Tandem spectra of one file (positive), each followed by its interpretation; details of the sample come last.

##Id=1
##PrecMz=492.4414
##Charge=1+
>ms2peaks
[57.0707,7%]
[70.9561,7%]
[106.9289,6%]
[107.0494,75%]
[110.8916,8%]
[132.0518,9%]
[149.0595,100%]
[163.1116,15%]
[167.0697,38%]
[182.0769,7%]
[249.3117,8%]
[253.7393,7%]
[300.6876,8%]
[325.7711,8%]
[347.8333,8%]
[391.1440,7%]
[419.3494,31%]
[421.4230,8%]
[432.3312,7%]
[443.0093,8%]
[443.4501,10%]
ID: The ion is C31H58NO3+. Another ion of the same compound would help confirm this. Retention time: 34.4 min.
Annotated peaks: 163.1116 C11H15O+; 149.0595 C9H9O2+; 107.0494 C7H7O+; 57.0707 C4H9+

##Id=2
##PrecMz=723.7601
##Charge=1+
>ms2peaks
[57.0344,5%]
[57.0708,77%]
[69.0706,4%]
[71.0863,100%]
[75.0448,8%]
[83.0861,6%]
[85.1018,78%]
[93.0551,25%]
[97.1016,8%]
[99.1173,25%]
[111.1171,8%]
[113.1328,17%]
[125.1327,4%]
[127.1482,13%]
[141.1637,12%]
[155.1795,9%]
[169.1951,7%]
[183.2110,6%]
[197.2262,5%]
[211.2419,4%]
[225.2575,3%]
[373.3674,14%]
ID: The ion is C48H99O3+. Retention time: 41.7 min.
Annotated peaks: 183.2110 C13H27+; 169.1951 C12H25+; 155.1795 C11H23+; 141.1637 C10H21+; 127.1482 C9H19+; 125.1327 C9H17+; 113.1328 C8H17+; 111.1171 C8H15+; 99.1173 C7H15+; 97.1016 C7H13+; 93.0551 C3H9O3+; 85.1018 C6H13+; 83.0861 C6H11+; 75.0448 C3H7O2+; 71.0863 C5H11+; 69.0706 C5H9+; 57.0708 C4H9+; 57.0344 C3H5O+

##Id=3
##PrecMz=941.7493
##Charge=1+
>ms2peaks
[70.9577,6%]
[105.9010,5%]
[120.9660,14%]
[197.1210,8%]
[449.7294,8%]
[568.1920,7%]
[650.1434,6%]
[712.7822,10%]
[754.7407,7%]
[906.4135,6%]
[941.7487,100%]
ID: No annotation. Retention time: 34.7 min.

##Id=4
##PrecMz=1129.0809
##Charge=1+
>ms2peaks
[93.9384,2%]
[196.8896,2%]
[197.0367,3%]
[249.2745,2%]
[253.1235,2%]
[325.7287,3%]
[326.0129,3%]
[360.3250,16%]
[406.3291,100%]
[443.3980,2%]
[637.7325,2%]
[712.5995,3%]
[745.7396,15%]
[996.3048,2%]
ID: No confident match or formula. Retention time: 42.1 min.

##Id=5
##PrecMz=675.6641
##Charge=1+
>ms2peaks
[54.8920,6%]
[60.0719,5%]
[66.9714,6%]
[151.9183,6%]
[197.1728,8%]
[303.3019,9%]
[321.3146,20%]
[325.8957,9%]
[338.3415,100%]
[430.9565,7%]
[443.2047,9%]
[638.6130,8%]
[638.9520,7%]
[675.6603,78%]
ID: No confident match or formula. Retention time: 36.4 min.

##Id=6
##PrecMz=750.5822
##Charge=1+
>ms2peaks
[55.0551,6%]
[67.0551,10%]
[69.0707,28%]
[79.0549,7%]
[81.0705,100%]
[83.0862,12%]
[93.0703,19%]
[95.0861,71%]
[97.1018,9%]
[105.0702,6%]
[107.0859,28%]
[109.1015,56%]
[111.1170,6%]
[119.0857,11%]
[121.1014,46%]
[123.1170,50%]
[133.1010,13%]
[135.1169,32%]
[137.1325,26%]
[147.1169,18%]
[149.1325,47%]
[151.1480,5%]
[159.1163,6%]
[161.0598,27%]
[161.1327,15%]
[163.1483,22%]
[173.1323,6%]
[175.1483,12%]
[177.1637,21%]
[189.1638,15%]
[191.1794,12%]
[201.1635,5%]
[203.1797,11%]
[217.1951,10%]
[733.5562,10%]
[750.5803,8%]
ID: Ion C51H76NO3+, likely [M+NH4]+ of C51H72O3; structure open. Retention time: 32.5 min.
Annotated peaks: 750.5803 C51H76NO3+ (precursor); 733.5562 C51H73O3+ (NH3 lost); 217.1951 C16H25+; 203.1797 C15H23+; 191.1794 C14H23+; 189.1638 C14H21+; 177.1637 C13H21+; 175.1483 C13H19+; 173.1323 C13H17+; 163.1483 C12H19+; 161.1327 C12H17+; 161.0598 C10H9O2+; 151.1480 C11H19+; 149.1325 C11H17+; 147.1169 C11H15+; 137.1325 C10H17+; 135.1169 C10H15+; 133.1010 C10H13+; 123.1170 C9H15+; 121.1014 C9H13+; 119.0857 C9H11+; 111.1170 C8H15+; 109.1015 C8H13+; 107.0859 C8H11+; 105.0702 C8H9+; 97.1018 C7H13+; 95.0861 C7H11+; 93.0703 C7H9+; 83.0862 C6H11+; 81.0705 C6H9+; 79.0549 C6H7+; 69.0707 C5H9+; 67.0551 C5H7+; 55.0551 C4H7+

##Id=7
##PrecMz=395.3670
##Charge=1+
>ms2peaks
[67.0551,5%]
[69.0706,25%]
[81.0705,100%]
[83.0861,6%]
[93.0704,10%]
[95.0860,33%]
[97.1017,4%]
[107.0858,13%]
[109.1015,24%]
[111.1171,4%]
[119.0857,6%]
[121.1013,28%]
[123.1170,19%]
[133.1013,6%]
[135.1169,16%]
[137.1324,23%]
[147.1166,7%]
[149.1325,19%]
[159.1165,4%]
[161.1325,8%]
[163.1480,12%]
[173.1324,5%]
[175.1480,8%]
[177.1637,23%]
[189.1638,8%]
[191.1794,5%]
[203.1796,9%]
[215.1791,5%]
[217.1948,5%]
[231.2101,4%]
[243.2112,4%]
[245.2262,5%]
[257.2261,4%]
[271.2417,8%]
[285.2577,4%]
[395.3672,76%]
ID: The ion is C29H47+. Retention time: 34.3 min.
Annotated peaks: 395.3672 C29H47+ (precursor); 243.2112 C18H27+; 203.1796 C15H23+; 191.1794 C14H23+; 189.1638 C14H21+; 177.1637 C13H21+; 175.1480 C13H19+; 173.1324 C13H17+; 163.1480 C12H19+; 161.1325 C12H17+; 149.1325 C11H17+; 147.1166 C11H15+; 137.1324 C10H17+; 135.1169 C10H15+; 133.1013 C10H13+; 123.1170 C9H15+; 121.1013 C9H13+; 119.0857 C9H11+; 109.1015 C8H13+; 107.0858 C8H11+; 97.1017 C7H13+; 95.0860 C7H11+; 93.0704 C7H9+; 83.0861 C6H11+; 81.0705 C6H9+; 69.0706 C5H9+; 67.0551 C5H7+

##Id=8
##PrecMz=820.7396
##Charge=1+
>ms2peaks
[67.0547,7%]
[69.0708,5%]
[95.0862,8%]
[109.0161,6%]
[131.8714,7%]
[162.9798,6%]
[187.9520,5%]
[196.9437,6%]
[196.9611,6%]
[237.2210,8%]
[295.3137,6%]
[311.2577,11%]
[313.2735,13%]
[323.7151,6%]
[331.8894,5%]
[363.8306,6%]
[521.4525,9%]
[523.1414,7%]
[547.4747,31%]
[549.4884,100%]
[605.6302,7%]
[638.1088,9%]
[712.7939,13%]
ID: [M+NH4]+ of TG 48:2, C51H94O6 (rule-based lipid annotation). Sum composition; the individual chains are not resolved. Retention time: 40.9 min.
Annotated peaks: 549.4884 C35H65O4+; 547.4747 C35H63O4+; 95.0862 C7H11+; 69.0708 C5H9+; 67.0547 C5H7+

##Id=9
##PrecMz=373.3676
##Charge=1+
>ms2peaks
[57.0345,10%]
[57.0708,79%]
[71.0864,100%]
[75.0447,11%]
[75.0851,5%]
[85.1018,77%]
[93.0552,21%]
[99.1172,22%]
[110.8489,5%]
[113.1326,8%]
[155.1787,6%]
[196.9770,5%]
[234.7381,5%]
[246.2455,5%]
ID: Ion C23H49O3+, likely [M+H]+ of C23H48O3; structure open. Retention time: 35.4 min.
Annotated peaks: 113.1326 C8H17+; 99.1172 C7H15+; 93.0552 C3H9O3+; 85.1018 C6H13+; 75.0447 C3H7O2+; 71.0864 C5H11+; 57.0708 C4H9+; 57.0345 C3H5O+

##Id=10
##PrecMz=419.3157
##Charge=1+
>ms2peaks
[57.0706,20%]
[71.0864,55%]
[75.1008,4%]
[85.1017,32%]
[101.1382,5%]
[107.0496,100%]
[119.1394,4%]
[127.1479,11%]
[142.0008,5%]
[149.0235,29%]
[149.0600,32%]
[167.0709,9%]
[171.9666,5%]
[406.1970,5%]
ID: Ion C26H43O4+, likely [M+H]+ of C26H42O4; structure open. Retention time: 35.4 min.
Annotated peaks: 167.0709 C9H11O3+; 149.0600 C9H9O2+; 149.0235 C8H5O3+; 127.1479 C9H19+; 107.0496 C7H7O+; 85.1017 C6H13+; 71.0864 C5H11+; 57.0706 C4H9+

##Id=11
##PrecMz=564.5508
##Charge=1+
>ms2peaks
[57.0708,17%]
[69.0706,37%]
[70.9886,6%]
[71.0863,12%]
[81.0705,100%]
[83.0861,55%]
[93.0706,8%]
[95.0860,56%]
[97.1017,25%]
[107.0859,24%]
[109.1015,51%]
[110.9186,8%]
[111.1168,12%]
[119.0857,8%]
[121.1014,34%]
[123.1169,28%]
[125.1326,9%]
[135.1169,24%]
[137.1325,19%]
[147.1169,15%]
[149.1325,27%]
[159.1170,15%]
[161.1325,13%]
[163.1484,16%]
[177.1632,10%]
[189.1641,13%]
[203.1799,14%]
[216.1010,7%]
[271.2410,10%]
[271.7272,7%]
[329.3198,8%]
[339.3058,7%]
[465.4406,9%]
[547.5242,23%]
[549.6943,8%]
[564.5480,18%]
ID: Best ion formula, uncertain: C40H70N+. Retention time: 36.2 min.
Annotated peaks: 564.5480 C40H70N+ (precursor); 547.5242 C40H67+ (NH3 lost); 339.3058 C25H39+; 203.1799 C15H23+; 189.1641 C14H21+; 163.1484 C12H19+; 161.1325 C12H17+; 159.1170 C12H15+; 149.1325 C11H17+; 147.1169 C11H15+; 137.1325 C10H17+; 135.1169 C10H15+; 125.1326 C9H17+; 123.1169 C9H15+; 121.1014 C9H13+; 119.0857 C9H11+; 111.1168 C8H15+; 109.1015 C8H13+; 107.0859 C8H11+; 97.1017 C7H13+; 95.0860 C7H11+; 93.0706 C7H9+; 83.0861 C6H11+; 81.0705 C6H9+; 71.0863 C5H11+; 69.0706 C5H9+; 57.0708 C4H9+

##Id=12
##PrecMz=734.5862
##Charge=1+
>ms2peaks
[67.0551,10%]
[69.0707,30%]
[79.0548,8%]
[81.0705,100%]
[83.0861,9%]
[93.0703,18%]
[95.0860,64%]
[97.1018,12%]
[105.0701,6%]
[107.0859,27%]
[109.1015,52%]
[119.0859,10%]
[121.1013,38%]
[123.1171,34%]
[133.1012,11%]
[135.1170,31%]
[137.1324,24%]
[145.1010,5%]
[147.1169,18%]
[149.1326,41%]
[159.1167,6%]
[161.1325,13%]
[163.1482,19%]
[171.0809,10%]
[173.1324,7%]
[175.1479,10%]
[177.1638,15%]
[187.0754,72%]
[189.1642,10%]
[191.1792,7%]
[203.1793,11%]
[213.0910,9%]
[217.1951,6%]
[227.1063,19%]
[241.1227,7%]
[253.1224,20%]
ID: Ion C51H76NO2+, likely [M+NH4]+ of C51H72O2; structure open. Class: Prenol lipids. Retention time: 35.8 min.
Annotated peaks: 253.1224 C17H17O2+; 241.1227 C16H17O2+; 217.1951 C16H25+; 213.0910 C14H13O2+; 203.1793 C15H23+; 191.1792 C14H23+; 189.1642 C14H21+; 187.0754 C12H11O2+; 177.1638 C13H21+; 175.1479 C13H19+; 173.1324 C13H17+; 171.0809 C12H11O+; 163.1482 C12H19+; 161.1325 C12H17+; 159.1167 C12H15+; 149.1326 C11H17+; 147.1169 C11H15+; 145.1010 C11H13+; 137.1324 C10H17+; 135.1170 C10H15+; 133.1012 C10H13+; 123.1171 C9H15+; 121.1013 C9H13+; 119.0859 C9H11+; 109.1015 C8H13+; 107.0859 C8H11+; 105.0701 C8H9+; 97.1018 C7H13+; 95.0860 C7H11+; 93.0703 C7H9+; 83.0861 C6H11+; 81.0705 C6H9+; 79.0548 C6H7+; 69.0707 C5H9+; 67.0551 C5H7+
Possible structures for C51H72O2 [M+NH4]+ (probability): MK-8, CC(C)=CCCC(C)=CCCC(C)=CCCC(C)=CCCC(C)=CCCC(C)=CCCC(C)=CCCC(C)=CCC1=C(C)C(=O)c2ccccc2C1=O (0.29); CC(C)=CCCC(C)=CCCC(C)=CCCC(C)=CCCC(C)=CCCC(C)=CCCC(C)=CCCC(C)=CCC1=CC(=O)c2c(C)cccc2C1=O (0.07); CCC(C)=CCCC(C)=CCCC(C)=CCCC(C)=CCCC(C)=CCCC(C)=CCCC(C)=CCCC(C)=CCC1=CC(=O)c2ccccc2C1=O (0.05); none of these (0.59)

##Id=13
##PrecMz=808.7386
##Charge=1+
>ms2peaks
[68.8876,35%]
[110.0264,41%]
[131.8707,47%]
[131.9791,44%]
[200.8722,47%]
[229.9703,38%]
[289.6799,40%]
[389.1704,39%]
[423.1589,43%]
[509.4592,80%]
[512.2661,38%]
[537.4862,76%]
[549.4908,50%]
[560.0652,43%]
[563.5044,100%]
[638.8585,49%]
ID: Lipid: TG 47:1 (C50H94O6, [M+NH4]+). Retention time: 40.7 min.
Annotated peaks: 563.5044 C36H67O4+; 549.4908 C35H65O4+; 509.4592 C32H61O4+

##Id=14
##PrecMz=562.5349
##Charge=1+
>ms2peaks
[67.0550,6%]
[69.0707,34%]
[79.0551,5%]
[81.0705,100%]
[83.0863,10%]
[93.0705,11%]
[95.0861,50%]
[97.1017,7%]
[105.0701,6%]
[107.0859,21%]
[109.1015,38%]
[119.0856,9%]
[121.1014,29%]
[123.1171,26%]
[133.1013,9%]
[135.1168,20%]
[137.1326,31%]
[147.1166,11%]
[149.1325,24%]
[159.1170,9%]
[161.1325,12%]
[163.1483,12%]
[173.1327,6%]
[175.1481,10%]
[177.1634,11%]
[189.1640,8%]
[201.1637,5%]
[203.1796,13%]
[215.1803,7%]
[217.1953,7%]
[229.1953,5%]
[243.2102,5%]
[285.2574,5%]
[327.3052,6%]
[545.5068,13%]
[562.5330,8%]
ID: The ion is C40H68N+. Retention time: 33.6 min.
Annotated peaks: 562.5330 C40H68N+ (precursor); 327.3052 C24H39+; 229.1953 C17H25+; 217.1953 C16H25+; 215.1803 C16H23+; 203.1796 C15H23+; 201.1637 C15H21+; 189.1640 C14H21+; 175.1481 C13H19+; 173.1327 C13H17+; 163.1483 C12H19+; 161.1325 C12H17+; 159.1170 C12H15+; 149.1325 C11H17+; 147.1166 C11H15+; 137.1326 C10H17+; 135.1168 C10H15+; 133.1013 C10H13+; 123.1171 C9H15+; 121.1014 C9H13+; 119.0856 C9H11+; 109.1015 C8H13+; 107.0859 C8H11+; 105.0701 C8H9+; 97.1017 C7H13+; 95.0861 C7H11+; 93.0705 C7H9+; 83.0863 C6H11+; 81.0705 C6H9+; 79.0551 C6H7+; 69.0707 C5H9+; 67.0550 C5H7+

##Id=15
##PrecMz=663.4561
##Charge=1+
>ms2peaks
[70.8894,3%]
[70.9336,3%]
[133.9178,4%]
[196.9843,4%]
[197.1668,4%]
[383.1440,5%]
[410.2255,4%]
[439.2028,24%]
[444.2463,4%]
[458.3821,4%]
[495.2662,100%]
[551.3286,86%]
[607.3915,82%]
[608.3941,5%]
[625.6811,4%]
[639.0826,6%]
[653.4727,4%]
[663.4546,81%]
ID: Putatively Tris(2,4-di-tert-butylphenyl)phosphate (C42H63O4P, [M+H]+): CC(C)(C)c1ccc(OP(=O)(Oc2ccc(C(C)(C)C)cc2C(C)(C)C)Oc2ccc(C(C)(C)C)cc2C(C)(C)C)c(C(C)(C)C)c1. Retention time: 37.0 min.
Annotated peaks: 663.4546 C42H64O4P+ (precursor); 607.3915 C38H56O4P+ (C4H8 lost); 495.2662 C30H40O4P+

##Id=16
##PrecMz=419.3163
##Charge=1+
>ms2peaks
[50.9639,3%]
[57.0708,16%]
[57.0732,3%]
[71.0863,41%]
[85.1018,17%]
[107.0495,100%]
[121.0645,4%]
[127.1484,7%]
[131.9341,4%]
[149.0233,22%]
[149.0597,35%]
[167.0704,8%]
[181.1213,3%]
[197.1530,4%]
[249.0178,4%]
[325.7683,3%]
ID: Ion C26H43O4+, likely [M+H]+ of C26H42O4; structure open. Retention time: 36.6 min.
Annotated peaks: 167.0704 C9H11O3+; 149.0597 C9H9O2+; 149.0233 C8H5O3+; 127.1484 C9H19+; 121.0645 C8H9O+; 107.0495 C7H7O+; 85.1018 C6H13+; 71.0863 C5H11+; 57.0708 C4H9+

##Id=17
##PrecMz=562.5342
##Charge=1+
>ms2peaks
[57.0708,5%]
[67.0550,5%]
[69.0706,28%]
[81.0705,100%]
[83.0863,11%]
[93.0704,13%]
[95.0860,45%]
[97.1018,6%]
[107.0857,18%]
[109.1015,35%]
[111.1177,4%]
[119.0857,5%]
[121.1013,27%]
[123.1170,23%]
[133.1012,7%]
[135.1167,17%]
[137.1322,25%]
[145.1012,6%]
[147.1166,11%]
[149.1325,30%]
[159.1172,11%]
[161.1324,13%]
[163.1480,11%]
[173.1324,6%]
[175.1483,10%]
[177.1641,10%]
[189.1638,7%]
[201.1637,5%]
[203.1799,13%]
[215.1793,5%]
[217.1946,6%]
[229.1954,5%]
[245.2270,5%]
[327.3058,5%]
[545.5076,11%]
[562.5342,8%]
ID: The ion is C40H68N+. Retention time: 34.2 min.
Annotated peaks: 562.5342 C40H68N+ (precursor); 327.3058 C24H39+; 245.2270 C18H29+; 229.1954 C17H25+; 203.1799 C15H23+; 201.1637 C15H21+; 189.1638 C14H21+; 177.1641 C13H21+; 175.1483 C13H19+; 173.1324 C13H17+; 163.1480 C12H19+; 161.1324 C12H17+; 159.1172 C12H15+; 149.1325 C11H17+; 147.1166 C11H15+; 145.1012 C11H13+; 137.1322 C10H17+; 135.1167 C10H15+; 133.1012 C10H13+; 123.1170 C9H15+; 121.1013 C9H13+; 119.0857 C9H11+; 111.1177 C8H15+; 109.1015 C8H13+; 107.0857 C8H11+; 97.1018 C7H13+; 95.0860 C7H11+; 93.0704 C7H9+; 83.0863 C6H11+; 81.0705 C6H9+; 69.0706 C5H9+; 67.0550 C5H7+; 57.0708 C4H9+

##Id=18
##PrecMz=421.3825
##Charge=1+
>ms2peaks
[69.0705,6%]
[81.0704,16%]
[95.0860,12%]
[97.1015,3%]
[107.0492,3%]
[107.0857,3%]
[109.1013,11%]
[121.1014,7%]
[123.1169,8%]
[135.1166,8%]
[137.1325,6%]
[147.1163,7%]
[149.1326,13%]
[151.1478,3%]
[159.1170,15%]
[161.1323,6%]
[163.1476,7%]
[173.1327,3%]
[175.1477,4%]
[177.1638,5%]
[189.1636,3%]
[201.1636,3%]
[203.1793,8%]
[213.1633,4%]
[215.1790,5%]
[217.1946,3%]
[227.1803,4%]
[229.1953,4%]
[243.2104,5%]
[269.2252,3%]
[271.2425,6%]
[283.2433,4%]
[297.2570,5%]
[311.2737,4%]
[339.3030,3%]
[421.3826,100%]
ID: The ion is C31H49+. Retention time: 34.2 min.
Annotated peaks: 421.3826 C31H49+ (precursor); 311.2737 C23H35+; 283.2433 C21H31+; 271.2425 C20H31+; 229.1953 C17H25+; 227.1803 C17H23+; 189.1636 C14H21+; 177.1638 C13H21+; 173.1327 C13H17+; 161.1323 C12H17+; 159.1170 C12H15+; 151.1478 C11H19+; 149.1326 C11H17+; 137.1325 C10H17+; 135.1166 C10H15+; 123.1169 C9H15+; 121.1014 C9H13+; 109.1013 C8H13+; 107.0857 C8H11+; 97.1015 C7H13+; 95.0860 C7H11+; 81.0704 C6H9+; 69.0705 C5H9+

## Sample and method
Organism: Natronolimnobius baerhuensis
Acquired on: Q Exactive
Strain: JCM 12253
Material: archaeal cells, intact polar lipids
Dataset: Lipidome of archaea From Hypersaline Lakes1
Keywords: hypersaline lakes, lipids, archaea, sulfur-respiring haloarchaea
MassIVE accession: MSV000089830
